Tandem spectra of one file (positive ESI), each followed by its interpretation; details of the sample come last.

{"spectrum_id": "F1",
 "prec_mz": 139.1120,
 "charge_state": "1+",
 "peak_list": [[139.1121, 88.6, "precursor"], [121.1013, 10.4, "C9H13+ (loss of H2O)"], [97.9918, 2.7], [97.0649, 13.3, "C6H9O+ (loss of C3H6)"], [95.0856, 15.3, "C7H11+ (loss of C2H4O)"], [93.0700, 33.5, "C7H9+ (loss of C2H6O)"], [83.0855, 4.0, "C6H11+ (loss of C3H4O)"], [83.0494, 100.0, "C5H7O+ (loss of C4H8)"], [81.0702, 8.9, "C6H9+ (loss of C3H6O)"], [79.0545, 32.2, "C6H7+ (loss of C3H8O)"], [71.0858, 6.8, "C5H11+ (loss of C4H4O)"], [71.0494, 4.3, "C4H7O+ (loss of C5H8)"], [69.0703, 12.3, "C5H9+ (loss of C4H6O)"], [69.0339, 8.3, "C4H5O+ (loss of C5H10)"], [67.0546, 12.5, "C5H7+ (loss of C4H8O)"], [57.0340, 12.1, "C3H5O+ (loss of C6H10)"], [56.9653, 33.9], [55.0548, 18.3, "C4H7+ (loss of C5H8O)"]]}
Composition C9H15O+; not identified further. Possibly formed in the source. (p = 1.00). Observed at 8.0 min.

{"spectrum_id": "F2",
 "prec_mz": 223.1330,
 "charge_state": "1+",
 "peak_list": [[223.1330, 100.0, "precursor"], [205.1225, 12.5, "C13H17O2+ (loss of H2O)"], [187.1117, 14.4, "C13H15O+ (loss of 2 H2O)"], [177.1275, 13.4, "C12H17O+ (loss of CH2O2)"], [169.1009, 12.0, "C13H13+ (loss of 3 H2O)"], [159.1172, 24.7, "C12H15+ (loss of CH2O2 + H2O)"], [145.1011, 19.2, "C11H13+ (loss of C2H6O3)"], [131.0856, 11.6, "C10H11+ (loss of C3H8O3)"], [109.0649, 91.7, "C7H9O+"], [107.0856, 13.8, "C8H11+"], [95.0856, 11.7, "C7H11+"], [95.0493, 19.4, "C6H7O+"], [93.0700, 17.7, "C7H9+"], [91.0541, 12.3, "C7H7+"], [81.0701, 29.5, "C6H9+"], [81.0337, 20.3, "C5H5O+"], [79.0547, 12.5, "C6H7+"], [67.0546, 12.6, "C5H7+"]]}
Composition C13H19O3+; not identified further. (p = 1.00). Observed at 8.1 min.

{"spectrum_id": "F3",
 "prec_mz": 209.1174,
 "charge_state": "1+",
 "peak_list": [[173.0963, 41.3, "C12H13O+ (loss of 2 H2O)"], [163.1120, 30.2, "C11H15O+ (loss of CH2O2)"], [155.0858, 32.1, "C12H11+ (loss of 3 H2O)"], [145.1014, 57.3, "C11H13+ (loss of CH2O2 + H2O)"], [145.0650, 25.8, "C10H9O+ (loss of C2H8O2)"], [135.1169, 28.1, "C10H15+ (loss of C2H2O3)"], [131.0857, 21.5, "C10H11+ (loss of C2H6O3)"], [121.1013, 51.7, "C9H13+ (loss of C3H4O3)"], [107.0856, 23.4, "C8H11+"], [107.0493, 59.8, "C7H7O+"], [95.0492, 30.7, "C6H7O+"], [93.0700, 36.2, "C7H9+"], [91.0543, 25.8, "C7H7+"], [81.0701, 50.4, "C6H9+"], [81.0337, 100.0, "C5H5O+"], [79.0545, 36.6, "C6H7+"], [67.0546, 61.4, "C5H7+"], [53.0392, 22.2, "C4H5+"]]}
Composition C12H17O3+; not identified further. (p = 1.00). Observed at 8.4 min.

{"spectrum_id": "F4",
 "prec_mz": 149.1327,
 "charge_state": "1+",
 "peak_list": [[149.1326, 100.0, "precursor"], [121.1012, 16.4, "C9H13+ (loss of C2H4)"], [107.0856, 36.0, "C8H11+ (loss of C3H6)"], [107.0492, 3.9], [105.0700, 1.2], [95.0855, 4.7, "C7H11+ (loss of C4H6)"], [93.0700, 36.7, "C7H9+ (loss of C4H8)"], [91.0543, 1.9, "C7H7+ (loss of C4H10)"], [83.0857, 3.3, "C6H11+ (loss of C5H6)"], [81.0701, 39.9, "C6H9+ (loss of C5H8)"], [79.0545, 14.7, "C6H7+ (loss of C5H10)"], [69.0703, 5.7, "C5H9+ (loss of C6H8)"], [67.0546, 18.4, "C5H7+ (loss of C6H10)"], [55.0548, 2.2, "C4H7+ (loss of C7H10)"]]}
Composition C11H17+; not identified further. (p = 1.00). Observed at 8.7 min.

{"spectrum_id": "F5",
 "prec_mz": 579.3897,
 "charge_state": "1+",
 "peak_list": [[417.3368, 29.3], [273.2215, 100.0, "C19H29O+"], [255.2110, 32.0, "C19H27+"], [173.1328, 3.0, "C13H17+"], [163.1119, 3.3], [161.1327, 31.5, "C12H17+"], [159.1169, 4.7, "C12H15+"], [147.1168, 8.6, "C11H15+"], [145.1014, 3.2, "C11H13+"], [135.1166, 2.9], [127.0390, 5.3, "C6H7O3+"], [121.1014, 3.2, "C9H13+"], [115.0753, 4.0, "C6H11O2+"], [107.0855, 3.1, "C8H11+"], [97.0285, 5.4, "C5H5O2+"], [85.0286, 18.9, "C4H5O2+"], [69.0704, 7.8, "C5H9+"], [69.0339, 3.4]]}
[M+H]+ of C33H54O8. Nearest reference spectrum Timosaponin a1, CC1CCC2(OC1)OC1CC3C4CCC5CC(OC6OC(CO)C(O)C(O)C6O)CCC5(C)C4CCC3(C)C1C2C; the fit is partial, so an isomer is as likely. Belongs to Lipids and lipid-like molecules > Steroids and steroid derivatives. Observed at 8.8 min.

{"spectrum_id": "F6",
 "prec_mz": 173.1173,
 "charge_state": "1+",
 "peak_list": [[173.1179, 6.7, "precursor"], [155.1065, 12.2, "C9H15O2+ (loss of H2O)"], [155.0859, 10.3], [150.0146, 6.5], [145.1013, 11.8], [145.0651, 12.8], [137.0963, 7.8, "C9H13O+ (loss of 2 H2O)"], [128.1434, 8.3], [119.0857, 8.6, "C9H11+ (loss of 3 H2O)"], [117.0698, 6.1], [109.1013, 100.0, "C8H13+ (loss of CH2O2 + H2O)"], [100.1124, 13.5], [95.0855, 15.2, "C7H11+ (loss of C2H6O3)"], [83.0858, 9.3, "C6H11+ (loss of C3H6O3)"], [81.0703, 10.9, "C6H9+ (loss of C3H8O3)"], [67.0546, 79.7, "C5H7+"], [59.0496, 7.6, "C3H7O+"], [55.0548, 6.7, "C4H7+"]]}
Composition C9H17O3+; not identified further. (p = 1.00). Observed at 8.4 min.

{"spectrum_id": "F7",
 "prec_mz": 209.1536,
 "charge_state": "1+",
 "peak_list": [[209.1537, 100.0, "precursor"], [191.1431, 83.2, "C13H19O+ (loss of H2O)"], [173.1326, 47.6, "C13H17+ (loss of 2 H2O)"], [149.1327, 20.5, "C11H17+ (loss of C2H4O2)"], [135.0803, 29.3, "C9H11O+ (loss of C4H10O)"], [133.1013, 17.7, "C10H13+ (loss of C3H8O2)"], [131.0855, 26.7, "C10H11+ (loss of C3H10O2)"], [125.0961, 42.3, "C8H13O+ (loss of C5H8O)"], [121.1013, 18.4, "C9H13+ (loss of C4H8O2)"], [109.1012, 18.7, "C8H13+"], [109.0649, 51.8, "C7H9O+"], [107.0856, 33.3, "C8H11+"], [97.0649, 70.4, "C6H9O+"], [95.0856, 39.6, "C7H11+"], [93.0700, 19.7, "C7H9+"], [81.0701, 42.8, "C6H9+"], [71.0493, 16.6, "C4H7O+"], [67.0546, 22.0, "C5H7+"]]}
Composition C13H21O2+; not identified further. (p = 1.00). Observed at 8.1 min.

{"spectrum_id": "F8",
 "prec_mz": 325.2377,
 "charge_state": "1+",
 "peak_list": [[307.2272, 45.1, "C19H31O3+ (loss of H2O)"], [293.2116, 67.9, "C18H29O3+ (loss of CH4O)"], [275.2008, 28.8, "C18H27O2+ (loss of CH6O2)"], [209.1534, 44.8, "C13H21O2+"], [173.1177, 51.4, "C9H17O3+"], [155.1067, 35.7, "C9H15O2+"], [151.1116, 30.8, "C10H15O+"], [137.0962, 62.4, "C9H13O+"], [127.0391, 31.8, "C6H7O3+"], [119.0855, 40.7, "C9H11+"], [109.1013, 91.6, "C8H13+"], [95.0856, 59.8, "C7H11+"], [93.0699, 30.0, "C7H9+"], [85.0286, 100.0, "C4H5O2+"], [81.0701, 38.2, "C6H9+"], [71.0859, 39.8, "C5H11+"], [71.0496, 34.7, "C4H7O+"], [67.0546, 59.1, "C5H7+"]]}
The ion is best explained as C19H33O4+. Observed at 8.3 min.

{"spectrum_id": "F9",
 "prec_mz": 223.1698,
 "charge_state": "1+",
 "peak_list": [[223.1694, 16.0, "precursor"], [205.1589, 4.8, "C14H21O+ (loss of H2O)"], [187.1483, 13.2, "C14H19+ (loss of 2 H2O)"], [163.1480, 7.1, "C12H19+ (loss of C2H4O2)"], [149.0966, 4.5, "C10H13O+ (loss of C4H10O)"], [145.1016, 6.2, "C11H13+ (loss of C3H10O2)"], [131.0856, 5.1], [123.1168, 3.0], [123.0804, 4.3, "C8H11O+"], [121.1013, 7.6, "C9H13+"], [109.1013, 27.4, "C8H13+"], [107.0857, 9.7, "C8H11+"], [105.0701, 2.9], [95.0856, 100.0, "C7H11+"], [93.0701, 7.1, "C7H9+"], [81.0701, 98.6, "C6H9+"], [79.0545, 5.7, "C6H7+"], [67.0547, 18.4, "C5H7+"]]}
Composition C14H23O2+; not identified further. (p = 1.00). Observed at 8.6 min.

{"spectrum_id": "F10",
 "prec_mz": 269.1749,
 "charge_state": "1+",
 "peak_list": [[269.1749, 100.0, "precursor"], [195.1378, 20.7, "C12H19O2+ (loss of C3H6O2)"], [177.1276, 30.8, "C12H17O+ (loss of C3H8O3)"], [159.1171, 52.1, "C12H15+"], [149.1327, 55.2, "C11H17+"], [135.1169, 22.8, "C10H15+"], [133.1013, 25.3, "C10H13+"], [131.0855, 18.2, "C10H11+"], [121.1012, 21.9, "C9H13+"], [107.0856, 28.5, "C8H11+"], [97.0649, 19.1, "C6H9O+"], [95.0856, 25.5, "C7H11+"], [93.0700, 78.2, "C7H9+"], [91.0544, 18.1, "C7H7+"], [83.0857, 22.9, "C6H11+"], [81.0701, 92.3, "C6H9+"], [79.0545, 26.7, "C6H7+"], [67.0546, 61.9, "C5H7+"]]}
Composition C15H25O4+; not identified further. (p = 1.00). Observed at 8.2 min.

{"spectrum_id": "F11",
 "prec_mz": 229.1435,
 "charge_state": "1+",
 "peak_list": [[229.1436, 58.0, "precursor"], [173.1174, 23.6, "C9H17O3+ (loss of C3H4O)"], [165.1276, 4.2, "C11H17O+ (loss of CH2O2 + H2O)"], [155.1068, 20.8, "C9H15O2+ (loss of C3H6O2)"], [147.1169, 8.9, "C11H15+ (loss of CH6O4)"], [137.0961, 6.5, "C9H13O+ (loss of C3H8O3)"], [119.0856, 10.0, "C9H11+"], [111.0804, 4.3, "C7H11O+"], [109.1013, 100.0, "C8H13+"], [103.0391, 3.3], [95.0856, 6.2, "C7H11+"], [91.0543, 4.5, "C7H7+"], [83.0857, 5.3, "C6H11+"], [81.0701, 8.0, "C6H9+"], [71.0495, 3.2], [67.0546, 57.3, "C5H7+"], [59.0497, 3.8], [57.0340, 11.5, "C3H5O+"]]}
Composition C12H21O4+; not identified further. (p = 1.00). Observed at 8.6 min.

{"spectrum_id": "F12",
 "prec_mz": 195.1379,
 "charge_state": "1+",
 "peak_list": [[195.1380, 46.0, "precursor"], [177.1274, 22.3, "C12H17O+ (loss of H2O)"], [159.1169, 31.7, "C12H15+ (loss of 2 H2O)"], [149.1326, 39.1, "C11H17+ (loss of CH2O2)"], [135.1168, 49.8, "C10H15+ (loss of C2H4O2)"], [133.1012, 50.1, "C10H13+ (loss of C2H6O2)"], [131.0856, 18.2, "C10H11+ (loss of C2H8O2)"], [117.0699, 19.9, "C9H9+ (loss of C3H10O2)"], [107.0856, 31.6, "C8H11+ (loss of C4H8O2)"], [97.0649, 13.5, "C6H9O+ (loss of C6H10O)"], [95.0856, 33.8, "C7H11+"], [93.0699, 63.2, "C7H9+"], [91.0543, 31.7, "C7H7+"], [83.0857, 14.3, "C6H11+"], [81.0701, 100.0, "C6H9+"], [79.0544, 28.3, "C6H7+"], [69.0702, 15.0, "C5H9+"], [67.0546, 58.6, "C5H7+"]]}
Composition C12H19O2+; not identified further. (p = 1.00). Observed at 8.7 min.

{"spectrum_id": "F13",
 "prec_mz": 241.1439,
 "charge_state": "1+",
 "peak_list": [[227.1282, 25.0, "C12H19O4+ (loss of CH2)"], [209.1176, 30.0, "C12H17O3+ (loss of CH4O)"], [191.1067, 62.8, "C12H15O2+ (loss of CH6O2)"], [173.0963, 100.0, "C12H13O+ (loss of CH8O3)"], [163.1118, 83.4, "C11H15O+ (loss of C2H6O3)"], [155.0858, 28.8, "C12H11+ (loss of CH10O4)"], [149.0960, 17.5, "C10H13O+ (loss of C3H8O3)"], [145.1014, 73.1, "C11H13+ (loss of C2H8O4)"], [145.0649, 19.8, "C10H9O+ (loss of C3H12O3)"], [135.1169, 47.4, "C10H15+"], [121.1013, 60.0, "C9H13+"], [107.0493, 97.9, "C7H7O+"], [97.0649, 32.9, "C6H9O+"], [95.0492, 17.8, "C6H7O+"], [81.0701, 26.9, "C6H9+"], [81.0338, 20.8, "C5H5O+"], [79.0546, 24.2, "C6H7+"], [67.0546, 29.8, "C5H7+"]]}
C13H21O4+; most likely C13H20O4 as [M+H]+. No structure assigned. (p = 0.87). Observed at 8.4 min.
Possible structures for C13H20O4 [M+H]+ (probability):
19% methyl 7-(3-hydroxy-5-oxocyclopenten-1-yl)heptanoate, COC(=O)CCCCCCC1=CC(O)CC1=O
3% methyl 7-(3-oxo-6-oxabicyclo[3.1.0]hexan-2-yl)heptanoate, COC(=O)CCCCCCC1C(=O)CC2OC21
78% none of these

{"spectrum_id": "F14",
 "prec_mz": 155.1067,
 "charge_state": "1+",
 "peak_list": [[137.0962, 2.0], [119.0855, 2.3], [113.9638, 4.6], [111.0805, 4.4, "C7H11O+ (loss of C2H4O)"], [109.1013, 38.4, "C8H13+ (loss of CH2O2)"], [107.0856, 2.1], [95.0856, 4.4, "C7H11+ (loss of C2H4O2)"], [93.0699, 2.5], [91.0543, 4.5, "C7H7+ (loss of C2H8O2)"], [85.0649, 2.9], [83.0857, 6.6, "C6H11+ (loss of C3H4O2)"], [81.0701, 14.1, "C6H9+ (loss of C3H6O2)"], [71.0495, 3.2], [67.0546, 100.0, "C5H7+ (loss of C4H8O2)"], [59.0496, 4.6, "C3H7O+ (loss of C6H8O)"], [57.0340, 2.6], [55.0548, 10.5, "C4H7+"]]}
Composition C9H15O2+; not identified further. (p = 1.00). Observed at 8.7 min.

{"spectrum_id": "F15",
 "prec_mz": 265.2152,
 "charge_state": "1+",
 "peak_list": [[265.2163, 98.5, "precursor"], [247.2059, 9.3, "C17H27O+ (loss of H2O)"], [229.1953, 6.0, "C17H25+ (loss of 2 H2O)"], [173.1322, 9.2], [149.1327, 7.2, "C11H17+"], [137.1324, 12.4, "C10H17+"], [135.1166, 6.2, "C10H15+"], [133.1011, 7.7, "C10H13+"], [123.1169, 58.3, "C9H15+"], [121.1014, 8.8, "C9H13+"], [109.1013, 91.8, "C8H13+"], [107.0857, 9.5, "C8H11+"], [95.0856, 100.0, "C7H11+"], [93.0700, 9.6, "C7H9+"], [81.0701, 87.6, "C6H9+"], [79.0545, 6.4, "C6H7+"], [69.0702, 6.1, "C5H9+"], [67.0546, 63.8, "C5H7+"]]}
Composition C17H29O2+; not identified further. (p = 1.00). Observed at 8.7 min.

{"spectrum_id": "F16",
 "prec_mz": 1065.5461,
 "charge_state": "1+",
 "peak_list": [[417.3365, 39.9, "C27H45O3+"], [273.2215, 95.0, "C19H29O+"], [255.2110, 43.2, "C19H27+"], [163.0603, 22.5, "C6H11O5+"], [161.1326, 24.8, "C12H17+"], [159.1175, 5.7, "C12H15+"], [147.1168, 8.2, "C11H15+"], [145.0497, 51.7, "C6H9O4+"], [127.0391, 44.6, "C6H7O3+"], [115.0752, 5.5, "C6H11O2+"], [109.0649, 5.9, "C7H9O+"], [109.0285, 7.7, "C6H5O2+"], [97.0285, 34.4, "C5H5O2+"], [91.0391, 24.4, "C3H7O3+"], [85.0286, 100.0, "C4H5O2+"], [69.0702, 8.8], [69.0339, 10.8], [61.0289, 14.7]]}
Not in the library, but it fragments like Shatavarin I (CC(CCC1(O)OC2CC3C4CCC5CC(OC6OC(CO)C(OC7OC(C)C(O)C(O)C7O)C(O)C6OC6OC(CO)C(O)C(O)C6O)CCC5(C)C4CCC3(C)C2C1C)COC1OC(CO)C(O)C(O)C1O) offset by -2.0157 = -H2. Likely C51H84O23, observed as [M+H]+. The formula is firmer than the structure. Observed at 8.8 min.

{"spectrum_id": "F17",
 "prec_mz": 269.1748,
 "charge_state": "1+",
 "peak_list": [[269.1750, 100.0, "precursor"], [195.1381, 20.1, "C12H19O2+ (loss of C3H6O2)"], [177.1275, 30.2, "C12H17O+ (loss of C3H8O3)"], [159.1170, 55.5, "C12H15+"], [149.1326, 62.9, "C11H17+"], [135.1168, 20.5, "C10H15+"], [133.1012, 24.1, "C10H13+"], [121.1012, 20.7, "C9H13+"], [117.0699, 17.6, "C9H9+"], [107.0856, 36.0, "C8H11+"], [97.0649, 17.4, "C6H9O+"], [95.0856, 25.6, "C7H11+"], [93.0700, 72.9, "C7H9+"], [91.0543, 18.4, "C7H7+"], [83.0857, 24.7, "C6H11+"], [81.0701, 95.8, "C6H9+"], [79.0545, 28.4, "C6H7+"], [67.0546, 64.3, "C5H7+"]]}
Composition C15H25O4+; not identified further. (p = 1.00). Observed at 8.6 min.

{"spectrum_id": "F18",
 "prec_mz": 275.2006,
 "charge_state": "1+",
 "peak_list": [[275.2008, 100.0, "precursor"], [257.1894, 10.8, "C18H25O+ (loss of H2O)"], [233.1289, 9.8], [188.0708, 12.4], [160.0395, 6.7], [159.1171, 8.2, "C12H15+"], [147.1169, 19.3, "C11H15+"], [145.1013, 13.2, "C11H13+"], [133.1012, 26.3, "C10H13+"], [121.1017, 7.0, "C9H13+"], [119.0856, 19.6, "C9H11+"], [117.0701, 7.7, "C9H9+"], [107.0853, 10.1, "C8H11+"], [105.0699, 20.1, "C8H9+"], [95.0856, 10.4, "C7H11+"], [93.0699, 9.4, "C7H9+"], [91.0544, 11.3, "C7H7+"], [81.0701, 10.8, "C6H9+"]]}
Composition C18H27O2+; not identified further. Class: Fatty Acyls. (p = 1.00). Observed at 7.9 min.

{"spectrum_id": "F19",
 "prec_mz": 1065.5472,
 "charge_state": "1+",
 "peak_list": [[417.3367, 11.8, "C27H45O3+"], [273.2213, 34.9, "C19H29O+"], [255.2107, 41.7, "C19H27+"], [215.1796, 7.0], [163.0601, 15.5, "C6H11O5+"], [161.1326, 15.7, "C12H17+"], [147.1171, 7.3, "C11H15+"], [145.0495, 44.7, "C6H9O4+"], [127.0390, 38.7, "C6H7O3+"], [115.0753, 12.3, "C6H11O2+"], [109.0649, 11.3, "C7H9O+"], [109.0286, 8.4, "C6H5O2+"], [97.0285, 33.5, "C5H5O2+"], [91.0390, 17.5, "C3H7O3+"], [85.0286, 100.0, "C4H5O2+"], [69.0703, 16.4], [69.0339, 13.3], [61.0289, 14.1]]}
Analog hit: Shatavarin I | CC(CCC1(O)OC2CC3C4CCC5CC(OC6OC(CO)C(OC7OC(C)C(O)C(O)C7O)C(O)C6OC6OC(CO)C(O)C(O)C6O)CCC5(C)C4CCC3(C)C2C1C)COC1OC(CO)C(O)C(O)C1O | [M+H]+ | delta -2.0157 | -H2. Formula C51H84O23, [M+H]+. The link is tentative. Observed at 7.9 min.

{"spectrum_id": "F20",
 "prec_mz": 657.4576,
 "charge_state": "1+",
 "peak_list": [[293.2114, 30.4, "C18H29O3+"], [275.2010, 100.0, "C18H27O2+"], [257.1904, 13.2, "C18H25O+"], [213.1483, 31.1, "C12H21O3+"], [195.1382, 68.9, "C12H19O2+"], [173.1176, 36.1, "C9H17O3+"], [159.1169, 16.6, "C12H15+"], [155.1067, 32.5, "C9H15O2+"], [149.1327, 22.2, "C11H17+"], [135.1172, 12.5, "C10H15+"], [133.1012, 22.1, "C10H13+"], [119.0858, 14.2, "C9H11+"], [109.1013, 21.1, "C8H13+"], [107.0858, 24.0, "C8H11+"], [95.0856, 13.5, "C7H11+"], [93.0700, 13.6, "C7H9+"], [81.0701, 22.0, "C6H9+"], [67.0547, 14.1, "C5H7+"]]}
Composition C36H65O10+; not identified further. Class: Fatty Acyls. (p = 0.98). Observed at 8.8 min.

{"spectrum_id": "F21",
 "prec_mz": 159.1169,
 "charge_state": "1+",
 "peak_list": [[159.1170, 100.0, "precursor"], [157.1015, 1.3], [144.0931, 1.1], [131.0856, 35.0, "C10H11+ (loss of C2H4)"], [130.0777, 0.9], [117.9596, 3.1], [117.0699, 31.2, "C9H9+ (loss of C3H6)"], [105.0699, 7.7, "C8H9+ (loss of C4H6)"], [93.0699, 1.7, "C7H9+ (loss of C5H6)"], [91.0543, 5.8, "C7H7+ (loss of C5H8)"], [81.0701, 3.0, "C6H9+ (loss of C6H6)"], [79.0545, 3.2, "C6H7+ (loss of C6H8)"], [67.0546, 2.3, "C5H7+ (loss of C7H8)"]]}
Composition C12H15+; not identified further. (p = 1.00). Observed at 8.7 min.

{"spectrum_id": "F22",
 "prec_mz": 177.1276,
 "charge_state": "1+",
 "peak_list": [[177.1275, 100.0, "precursor"], [159.1170, 46.2, "C12H15+ (loss of H2O)"], [149.1326, 15.7, "C11H17+ (loss of CO)"], [135.1168, 7.5, "C10H15+ (loss of C2H2O)"], [135.0805, 4.8, "C9H11O+ (loss of C3H6)"], [133.1012, 29.3, "C10H13+ (loss of C2H4O)"], [131.0857, 14.5, "C10H11+ (loss of C2H6O)"], [121.1012, 5.7, "C9H13+ (loss of C3H4O)"], [117.0699, 15.1, "C9H9+ (loss of C3H8O)"], [107.0856, 8.0, "C8H11+ (loss of C4H6O)"], [105.0699, 7.6, "C8H9+ (loss of C4H8O)"], [95.0856, 4.3, "C7H11+ (loss of C5H6O)"], [95.0493, 4.4, "C6H7O+ (loss of C6H10)"], [93.0700, 27.6, "C7H9+ (loss of C5H8O)"], [91.0543, 10.9, "C7H7+ (loss of C5H10O)"], [81.0701, 16.7, "C6H9+ (loss of C6H8O)"], [79.0545, 11.5, "C6H7+ (loss of C6H10O)"], [67.0546, 9.7, "C5H7+"]]}
Composition C12H17O+; not identified further. (p = 1.00). Observed at 8.7 min.

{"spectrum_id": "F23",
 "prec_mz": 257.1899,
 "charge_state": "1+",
 "peak_list": [[257.1902, 100.0, "precursor"], [239.1797, 42.4, "C18H23+ (loss of H2O)"], [197.1324, 18.6, "C15H17+ (loss of C3H8O)"], [183.1170, 17.1, "C14H15+ (loss of C4H10O)"], [173.1328, 15.8, "C13H17+ (loss of C5H8O)"], [171.1170, 26.3, "C13H15+ (loss of C5H10O)"], [169.1012, 14.8, "C13H13+ (loss of C5H12O)"], [159.1170, 35.6, "C12H15+ (loss of C6H10O)"], [157.1014, 30.3, "C12H13+"], [145.1013, 74.9, "C11H13+"], [143.0857, 12.8, "C11H11+"], [133.1012, 8.6, "C10H13+"], [131.0856, 44.4, "C10H11+"], [129.0701, 9.7, "C10H9+"], [117.0700, 13.0, "C9H9+"], [95.0856, 9.2, "C7H11+"], [81.0701, 13.3, "C6H9+"], [67.0546, 9.2, "C5H7+"]]}
Composition C18H25O+; not identified further. (p = 1.00). Observed at 8.7 min.

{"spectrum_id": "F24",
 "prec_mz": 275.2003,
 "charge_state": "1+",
 "peak_list": [[275.2008, 100.0, "precursor"], [257.1904, 11.5, "C18H25O+ (loss of H2O)"], [239.1796, 5.4, "C18H23+ (loss of 2 H2O)"], [159.1167, 11.3, "C12H15+"], [149.0964, 5.7, "C10H13O+"], [147.1170, 17.9, "C11H15+"], [145.1013, 11.8, "C11H13+"], [133.1012, 22.0, "C10H13+"], [131.0856, 7.8, "C10H11+"], [121.1013, 7.9, "C9H13+"], [119.0857, 15.4, "C9H11+"], [107.0855, 12.3, "C8H11+"], [105.0700, 18.1, "C8H9+"], [95.0855, 9.8, "C7H11+"], [93.0700, 8.0, "C7H9+"], [91.0542, 12.4, "C7H7+"], [81.0701, 8.4, "C6H9+"], [67.0546, 5.4, "C5H7+"]]}
Composition C18H27O2+; not identified further. Class: Fatty Acyls. (p = 1.00). Observed at 8.4 min.

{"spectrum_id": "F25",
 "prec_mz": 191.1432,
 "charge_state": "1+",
 "peak_list": [[191.1431, 100.0, "precursor"], [173.1326, 47.5, "C13H17+ (loss of H2O)"], [149.1328, 9.4, "C11H17+ (loss of C2H2O)"], [149.0962, 9.2, "C10H13O+ (loss of C3H6)"], [147.1172, 13.1, "C11H15+ (loss of C2H4O)"], [145.1012, 9.4, "C11H13+ (loss of C2H6O)"], [135.0805, 33.3, "C9H11O+ (loss of C4H8)"], [133.1013, 29.6, "C10H13+ (loss of C3H6O)"], [131.0857, 21.3, "C10H11+ (loss of C3H8O)"], [123.0806, 11.5, "C8H11O+ (loss of C5H8)"], [121.1011, 22.9, "C9H13+ (loss of C4H6O)"], [109.1013, 33.6, "C8H13+ (loss of C5H6O)"], [109.0648, 22.1, "C7H9O+ (loss of C6H10)"], [107.0855, 25.3, "C8H11+ (loss of C5H8O)"], [105.0700, 11.5, "C8H9+ (loss of C5H10O)"], [95.0856, 8.2, "C7H11+ (loss of C6H8O)"], [71.0496, 15.1, "C4H7O+"], [69.0337, 7.3, "C4H5O+"]]}
Composition C13H19O+; not identified further. (p = 1.00). Observed at 8.1 min.

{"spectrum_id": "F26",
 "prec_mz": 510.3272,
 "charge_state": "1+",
 "peak_list": [[295.2267, 24.6], [277.2162, 31.9, "C18H29O2+"], [195.1381, 6.8, "C12H19O2+"], [189.1122, 6.9, "C9H17O4+"], [173.1175, 100.0, "C9H17O3+"], [161.1326, 5.8, "C12H17+"], [155.1068, 81.5, "C9H15O2+"], [151.1122, 7.7, "C10H15O+"], [135.1170, 5.6, "C10H15+"], [125.0961, 9.1, "C8H13O+"], [119.0859, 6.5, "C9H11+"], [109.1013, 32.4, "C8H13+"], [107.0855, 5.9, "C8H11+"], [97.1011, 5.1, "C7H13+"], [95.0855, 8.5, "C7H11+"], [81.0701, 11.7, "C6H9+"], [71.0859, 5.1, "C5H11+"], [67.0546, 14.5, "C5H7+"]]}
C24H48NO10+; most likely C24H44O10 as [M+NH4]+. No structure assigned. (p = 0.97). Observed at 8.3 min.

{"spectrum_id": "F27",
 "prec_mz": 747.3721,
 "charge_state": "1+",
 "peak_list": [[376.1865, 6.4, "C19H26N3O5+"], [279.1346, 3.5], [261.1236, 22.9, "C14H17N2O3+"], [233.1287, 71.7, "C13H17N2O2+"], [136.0760, 7.2, "C8H10NO+"], [116.0706, 12.4, "C5H10NO2+"], [86.0966, 28.1, "C5H12N+"], [70.0655, 100.0, "C4H8N+"]]}
Composition C39H51N6O9+; not identified further. Class: Polypeptides. (p = 0.98). Observed at 8.2 min.

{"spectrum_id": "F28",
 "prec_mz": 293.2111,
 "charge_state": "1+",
 "peak_list": [[293.2112, 100.0, "precursor"], [275.2007, 45.5, "C18H27O2+ (loss of H2O)"], [177.1273, 11.1, "C12H17O+"], [165.1274, 20.2, "C11H17O+"], [151.1118, 54.2, "C10H15O+"], [133.1012, 10.8, "C10H13+"], [125.0962, 10.5, "C8H13O+"], [119.0856, 9.7, "C9H11+"], [107.0856, 44.8, "C8H11+"], [105.0700, 10.6, "C8H9+"], [99.0805, 9.9, "C6H11O+"], [97.1012, 9.2, "C7H13+"], [95.0856, 13.0, "C7H11+"], [95.0492, 10.5, "C6H7O+"], [93.0700, 9.9, "C7H9+"], [81.0700, 10.1, "C6H9+"], [79.0544, 11.1, "C6H7+"], [71.0859, 11.5, "C5H11+"]]}
Composition C18H29O3+; not identified further. Class: Fatty Acyls. (p = 1.00). Observed at 8.4 min.

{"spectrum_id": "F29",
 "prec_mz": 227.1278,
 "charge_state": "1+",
 "peak_list": [[227.1275, 100.0, "precursor"], [209.1174, 15.0, "C12H17O3+ (loss of H2O)"], [181.1222, 16.5, "C11H17O2+ (loss of CH2O2)"], [181.0288, 12.3], [163.1118, 90.3, "C11H15O+ (loss of CH2O2 + H2O)"], [163.0182, 27.6], [145.1012, 29.6, "C11H13+ (loss of CH6O4)"], [135.1169, 58.7, "C10H15+ (loss of C2H4O4)"], [121.1012, 17.5, "C9H13+"], [119.0858, 8.3, "C9H11+"], [107.0856, 20.1, "C8H11+"], [107.0492, 6.6, "C7H7O+"], [95.0856, 27.7, "C7H11+"], [93.0700, 19.4, "C7H9+"], [86.0965, 8.8], [83.0857, 7.4, "C6H11+"], [81.0701, 11.6, "C6H9+"], [79.0545, 10.8, "C6H7+"]]}
Composition C12H19O4+; not identified further. (p = 1.00). Observed at 8.4 min.

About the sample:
Organism: Bacteroides thetaiotaomicron
Acquired on: Q Exactive
Study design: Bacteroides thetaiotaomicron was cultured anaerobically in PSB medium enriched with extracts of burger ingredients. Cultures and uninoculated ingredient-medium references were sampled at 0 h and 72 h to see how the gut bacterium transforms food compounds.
Strain: VPI-5482
Extract: C18 SPE, methanol-water (1:1)
Method: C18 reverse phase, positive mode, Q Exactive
Treatment: Tomato extract
Time: 72 h
Medium: PSB
Title: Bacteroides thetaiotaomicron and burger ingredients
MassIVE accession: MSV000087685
